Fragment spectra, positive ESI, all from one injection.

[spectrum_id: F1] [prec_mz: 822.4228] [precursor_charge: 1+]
1) 457.2279 (11)
2) 344.1440 (58)
3) 261.1596 (13) <C15H21N2O2+>
4) 233.1658 (23)
5) 229.1177 (49) <C10H17N2O4+>
6) 219.1335 (4) <C9H19N2O4+>
7) 201.1231 (100) <C9H17N2O3+>
8) 120.0808 (34) <C8H10N+>
9) 86.0964 (70) <C5H12N+>
$$$$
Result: Likely formula C38H59N7O13 ([M+H]+, ion C38H60N7O13+). Class: Polypeptides. Retention 3.8 min.

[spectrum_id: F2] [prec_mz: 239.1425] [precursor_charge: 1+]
1) 239.1449 (100) <C17H19O+ (precursor)>
2) 221.1540 (21)
3) 221.1338 (14)
4) 211.1483 (24) <C16H19+ (loss of CO)>
5) 211.0754 (15)
6) 197.1325 (83) <C15H17+ (loss of C2H2O)>
7) 195.1167 (73) <C15H15+ (loss of C2H4O)>
8) 183.1165 (71) <C14H15+ (loss of C3H4O)>
9) 171.1164 (71) <C13H15+ (loss of C4H4O)>
10) 169.1011 (23) <C13H13+ (loss of C4H6O)>
11) 161.1327 (14)
12) 157.1018 (61) <C12H13+ (loss of C5H6O)>
13) 145.1012 (21) <C11H13+ (loss of C6H6O)>
14) 119.0857 (22) <C9H11+>
15) 109.1011 (14) <C8H13+>
16) 105.0698 (15) <C8H9+>
17) 95.0856 (52) <C7H11+>
18) 93.0700 (14) <C7H9+>
19) 83.0860 (18) <C6H11+>
20) 81.0701 (48) <C6H9+>
21) 71.0491 (15) <C4H7O+>
22) 69.0702 (19) <C5H9+>
$$$$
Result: Ion formula probably C17H19O+. Retention 4.3 min.

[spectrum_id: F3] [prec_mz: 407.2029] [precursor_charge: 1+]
1) 407.2019 (13) <C18H35N2O4S2+ (precursor)>
2) 389.1905 (4)
3) 359.2003 (24) <C17H31N2O4S+ (loss of CH4S)>
4) 317.1890 (6) <C15H29N2O3S+ (loss of C3H6OS)>
5) 302.1596 (11) <C15H28NOS2+>
6) 254.1572 (43) <C14H24NOS+>
7) 219.0874 (85) <C10H19OS2+>
8) 206.1539 (7) <C13H20NO+>
9) 189.1233 (25) <C8H17N2O3+>
10) 171.1134 (7) <C8H15N2O2+>
11) 171.0838 (57) <C9H15OS+>
12) 130.0863 (7) <C6H12NO2+>
13) 129.1022 (28) <C6H13N2O+>
14) 126.0914 (4) <C7H12NO+>
15) 123.0804 (100) <C8H11O+>
16) 95.0855 (20) <C7H11+>
17) 93.0698 (4) <C7H9+>
18) 84.0809 (79) <C5H10N+>
19) 81.0702 (6) <C6H9+>
$$$$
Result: Likely formula C18H34N2O4S2 ([M+H]+, ion C18H35N2O4S2+). Class: Carboxylic acids and derivatives. Retention 4.2 min.
Ranked candidates for C18H34N2O4S2 [M+H]+: CSCCC(CCCCC(=O)NCCCCC(NC(C)=O)C(=O)O)SC (in silico) 0.12; other 0.88

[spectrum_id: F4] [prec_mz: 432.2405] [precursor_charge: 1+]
1) 432.2396 (47) <C21H38NO6S+ (precursor)>
2) 414.2310 (63) <C21H36NO5S+ (loss of H2O)>
3) 368.2258 (14) <C20H34NO3S+ (loss of CH2O2 + H2O)>
4) 304.1206 (54) <C13H22NO5S+>
5) 293.2100 (51) <C18H29O3+>
6) 286.1112 (18) <C13H20NO4S+>
7) 276.1256 (11) <C12H22NO4S+>
8) 258.1161 (30) <C12H20NO3S+>
9) 240.1050 (67) <C12H18NO2S+>
10) 222.0950 (14) <C12H16NOS+>
11) 151.1114 (10) <C10H15O+>
12) 146.0270 (44) <C5H8NO2S+>
13) 132.0112 (12) <C4H6NO2S+>
14) 119.0894 (15)
15) 118.0862 (100) <C5H12NO2+>
16) 109.1011 (21) <C8H13+>
17) 107.0853 (14) <C8H11+>
18) 100.0215 (12) <C4H6NS+>
19) 95.0855 (14) <C7H11+>
20) 93.0698 (15) <C7H9+>
21) 81.0701 (13) <C6H9+>
22) 69.0702 (58) <C5H9+>
$$$$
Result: Level 4: C21H37NO6S | [M+H]+. Retention 4.1 min.

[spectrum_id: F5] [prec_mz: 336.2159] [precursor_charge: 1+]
1) 336.2162 (39) <C19H30NO4+ (precursor)>
2) 319.2395 (8)
3) 277.1439 (11) <C16H21O4+ (loss of C3H9N)>
4) 209.1320 (8) <C16H17+>
5) 208.0966 (8) <C11H14NO3+>
6) 175.1118 (9) <C12H15O+>
7) 164.0708 (8) <C9H10NO2+>
8) 147.1168 (25) <C11H15+>
9) 146.0601 (24) <C9H8NO+>
10) 138.0913 (9) <C8H12NO+>
11) 137.0960 (8) <C9H13O+>
12) 133.1013 (13) <C10H13+>
13) 123.1167 (9) <C9H15+>
14) 121.1010 (11) <C9H13+>
15) 119.0855 (9) <C9H11+>
16) 109.1012 (9) <C8H13+>
17) 107.0855 (9) <C8H11+>
18) 105.0697 (13) <C8H9+>
19) 95.0855 (10) <C7H11+>
20) 93.0698 (14) <C7H9+>
21) 85.0285 (100) <C4H5O2+>
22) 81.0701 (15) <C6H9+>
$$$$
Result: The ion is C19H30NO4+. Retention 4.0 min.

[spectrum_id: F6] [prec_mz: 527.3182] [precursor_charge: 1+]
1) 527.3193 (92) <C26H48NaO9+ (precursor)>
2) 465.3194 (8) <C25H46NaO6+ (loss of CH2O3)>
3) 448.0164 (5)
4) 366.2746 (6)
5) 365.2661 (100) <C20H38NaO4+>
6) 347.2528 (4)
7) 262.7408 (5)
8) 187.0559 (5)
9) 185.0426 (42) <C6H10NaO5+>
10) 138.0544 (6)
11) 95.0852 (7) <C7H11+>
12) 93.0700 (5) <C7H9+>
13) 86.0964 (9)
14) 84.0808 (6)
15) 81.0699 (7) <C6H9+>
16) 70.0790 (5)
17) 70.0654 (6)
$$$$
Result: Likely formula C26H48O9 ([M+Na]+, ion C26H48NaO9+). Retention 4.1 min.

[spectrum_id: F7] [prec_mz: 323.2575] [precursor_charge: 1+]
1) 305.2508 (91)
2) 263.0710 (65)
3) 241.1589 (33)
4) 235.0755 (28)
5) 157.1009 (29) <C12H13+>
6) 145.1010 (32) <C11H13+>
7) 137.1325 (34) <C10H17+>
8) 135.1166 (35) <C10H15+>
9) 133.1012 (33) <C10H13+>
10) 123.1168 (58) <C9H15+>
11) 121.1012 (62) <C9H13+>
12) 111.0804 (88) <C7H11O+>
13) 109.1011 (73) <C8H13+>
14) 109.0648 (37) <C7H9O+>
15) 107.0855 (48) <C8H11+>
16) 95.0854 (88) <C7H11+>
17) 93.0698 (63) <C7H9+>
18) 85.0647 (100) <C5H9O+>
19) 83.0857 (35) <C6H11+>
20) 81.0700 (91) <C6H9+>
21) 69.0702 (51) <C5H9+>
22) 67.0545 (31) <C5H7+>
$$$$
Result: The ion is C20H35O3+. Retention 4.0 min.

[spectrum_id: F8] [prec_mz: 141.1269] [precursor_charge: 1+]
1) 141.1272 (100) <C9H17O+ (precursor)>
2) 118.9671 (9)
3) 99.0804 (53) <C6H11O+ (loss of C3H6)>
4) 95.0854 (9) <C7H11+ (loss of C2H6O)>
5) 95.0126 (17)
6) 81.0700 (25) <C6H9+ (loss of C3H8O)>
7) 71.0858 (100) <C5H11+ (loss of C4H6O)>
8) 71.0494 (62) <C4H7O+ (loss of C5H10)>
9) 67.0545 (13) <C5H7+ (loss of C4H10O)>
10) 55.0546 (4) <C4H7+ (loss of C5H10O)>
$$$$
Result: Likely formula C9H16O ([M+H]+, ion C9H17O+). Retention 3.9 min.
Ranked candidates for C9H16O [M+H]+: 1-Nonen-4-one, C=CCC(=O)CCCCC 0.12; other 0.88

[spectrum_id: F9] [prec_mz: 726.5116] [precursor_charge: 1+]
1) 496.3472 (17)
2) 482.3374 (6)
3) 397.2806 (13)
4) 383.2654 (51)
5) 355.2701 (9) <C18H35N4O3+>
6) 312.2267 (17) <C14H28N6O2+•>
7) 298.2116 (7) <C15H28N3O3+>
8) 284.1964 (90) <C14H26N3O3+>
9) 239.1746 (17) <C13H23N2O2+>
10) 231.1701 (8) <C11H23N2O3+>
11) 213.1597 (33) <C11H21N2O2+>
12) 199.1443 (21) <C10H19N2O2+>
13) 185.1641 (29) <C10H21N2O+>
14) 185.1283 (100) <C9H17N2O2+>
15) 171.1492 (18) <C9H19N2O+>
16) 157.1336 (59) <C8H17N2O+>
17) 86.0964 (46) <C5H12N+>
18) 72.0810 (69) <C4H10N+>
$$$$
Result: Likely formula C36H67N7O8 ([M+H]+, ion C36H68N7O8+). Class: Carboxylic acids and derivatives. Retention 4.1 min.

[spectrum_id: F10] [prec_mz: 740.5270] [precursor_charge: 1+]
1) 510.3629 (10)
2) 496.3512 (7)
3) 397.2806 (46)
4) 369.2860 (12) <C19H37N4O3+>
5) 352.2596 (5) <C19H34N3O3+>
6) 326.2431 (13) <C17H32N3O3+>
7) 298.2123 (13) <C15H28N3O3+>
8) 285.1994 (6)
9) 284.1964 (77) <C14H26N3O3+>
10) 281.2213 (5)
11) 253.1909 (4) <C14H25N2O2+>
12) 239.1753 (17) <C13H23N2O2+>
13) 231.1710 (8) <C11H23N2O3+>
14) 227.1754 (16) <C12H23N2O2+>
15) 213.1598 (31) <C11H21N2O2+>
16) 199.1805 (11) <C11H23N2O+>
17) 186.1312 (4)
18) 185.1644 (31) <C10H21N2O+>
19) 185.1284 (100) <C9H17N2O2+>
20) 157.1335 (50) <C8H17N2O+>
21) 86.0965 (52) <C5H12N+>
22) 72.0810 (44) <C4H10N+>
$$$$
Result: Likely formula C37H69N7O8 ([M+H]+, ion C37H70N7O8+). Class: Carboxylic acids and derivatives. Retention 4.2 min.

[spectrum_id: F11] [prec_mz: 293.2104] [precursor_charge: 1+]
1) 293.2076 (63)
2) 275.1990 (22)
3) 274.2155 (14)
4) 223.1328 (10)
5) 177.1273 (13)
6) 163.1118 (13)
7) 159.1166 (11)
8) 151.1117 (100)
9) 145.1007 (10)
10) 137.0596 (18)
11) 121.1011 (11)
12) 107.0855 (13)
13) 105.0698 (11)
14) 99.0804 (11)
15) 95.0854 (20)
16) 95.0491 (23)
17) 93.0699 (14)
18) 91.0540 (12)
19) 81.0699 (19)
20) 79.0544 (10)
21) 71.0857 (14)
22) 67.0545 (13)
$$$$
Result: Unassigned. Retention 4.0 min.

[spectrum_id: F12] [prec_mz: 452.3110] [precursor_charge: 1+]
1) 452.3121 (83) <C24H42N3O5+ (precursor)>
2) 435.2886 (10)
3) 156.0768 (79) <C6H10N3O2+>
4) 110.0712 (100) <C5H8N3+>
5) 95.0855 (7) <C7H11+>
6) 95.0604 (7) <C5H7N2+>
7) 84.0808 (21) <C5H10N+>
8) 81.0698 (5) <C6H9+>
$$$$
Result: Formula only (level 4): ion C24H42N3O5+; adduct uncertain. Retention 3.8 min.

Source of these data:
Source: Homo sapiens
MS platform: Q Exactive
Preparation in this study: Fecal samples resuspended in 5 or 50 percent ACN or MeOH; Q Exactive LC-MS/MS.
Material: feces
Extract: 50% acetonitrile
Study: Fecal characterization test dataset
